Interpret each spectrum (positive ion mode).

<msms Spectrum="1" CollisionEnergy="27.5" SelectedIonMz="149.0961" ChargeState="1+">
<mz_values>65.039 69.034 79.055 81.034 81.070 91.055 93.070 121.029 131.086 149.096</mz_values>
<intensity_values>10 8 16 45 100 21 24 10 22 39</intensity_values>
<assignment>"C5H5+ (loss of C5H8O)" "C4H5O+ (loss of C6H8)" "C6H7+ (loss of C4H6O)" "C5H5O+ (loss of C5H8)" "C6H9+ (loss of C4H4O)" "C7H7+ (loss of C3H6O)" "C7H9+ (loss of C3H4O)" "" "C10H11+ (loss of H2O)" "C10H13O+ precursor"</assignment>
</msms>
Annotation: Ion formula C10H13O+; adduct and structure open. Estimated probability 1.00.

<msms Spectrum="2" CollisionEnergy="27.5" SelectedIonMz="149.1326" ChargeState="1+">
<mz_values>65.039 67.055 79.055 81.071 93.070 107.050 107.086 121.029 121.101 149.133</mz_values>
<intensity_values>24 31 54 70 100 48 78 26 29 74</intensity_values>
<assignment>"C5H5+ (loss of C6H12)" "C5H7+ (loss of C6H10)" "C6H7+ (loss of C5H10)" "C6H9+ (loss of C5H8)" "C7H9+ (loss of C4H8)" "" "C8H11+ (loss of C3H6)" "" "C9H13+ (loss of C2H4)" "C11H17+ precursor"</assignment>
</msms>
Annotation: Ion formula C11H17+; adduct and structure open. Estimated probability 1.00.

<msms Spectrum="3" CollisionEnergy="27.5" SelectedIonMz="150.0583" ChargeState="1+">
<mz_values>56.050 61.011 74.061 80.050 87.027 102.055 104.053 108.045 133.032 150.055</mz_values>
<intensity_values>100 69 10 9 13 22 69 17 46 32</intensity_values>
<assignment>"C3H6N+ (loss of C2H6O2S)" "C2H5S+ (loss of C3H7NO2)" "C3H8NO+ (loss of C2H4OS)" "C5H6N+ (loss of H6O2S)" "C4H7S+ (loss of CH5NO2)" "C4H8NO2+ (loss of CH4S)" "C4H10NS+ (loss of CH2O2)" "" "C5H9O2S+ (loss of NH3)" ""</assignment>
</msms>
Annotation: Methionine, CSCCC(N)C(=O)O; C5H11NO2S, [M+H]+. No standard was run. Class: Carboxylic acids and derivatives. Estimated probability 0.91.
Ranked candidates for C5H11NO2S [M+H]+: Methionine, CSCCC(N)C(=O)O (91%); none of these (9%)

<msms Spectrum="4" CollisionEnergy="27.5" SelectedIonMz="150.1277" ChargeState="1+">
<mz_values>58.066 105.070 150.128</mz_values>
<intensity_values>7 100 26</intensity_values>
<assignment>"C3H8N+ (loss of C7H8)" "C8H9+ (loss of C2H7N)" "C10H16N+ precursor"</assignment>
</msms>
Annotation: Ion formula C10H16N+; adduct and structure open. Estimated probability 1.00.

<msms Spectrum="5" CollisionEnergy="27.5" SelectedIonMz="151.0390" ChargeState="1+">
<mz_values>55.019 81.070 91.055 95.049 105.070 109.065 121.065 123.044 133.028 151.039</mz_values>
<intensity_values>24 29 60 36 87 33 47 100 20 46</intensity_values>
<assignment>"C3H3O+ (loss of C5H4O2)" "" "" "C6H7O+ (loss of C2O2)" "" "" "" "C7H7O2+ (loss of CO)" "C8H5O2+ (loss of H2O)" "C8H7O3+ precursor"</assignment>
</msms>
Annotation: Ion formula C8H7O3+; adduct and structure open. Estimated probability 1.00.

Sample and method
Source given for the study: Ginkgo biloba
Mass spectrometer: Q Exactive
Title: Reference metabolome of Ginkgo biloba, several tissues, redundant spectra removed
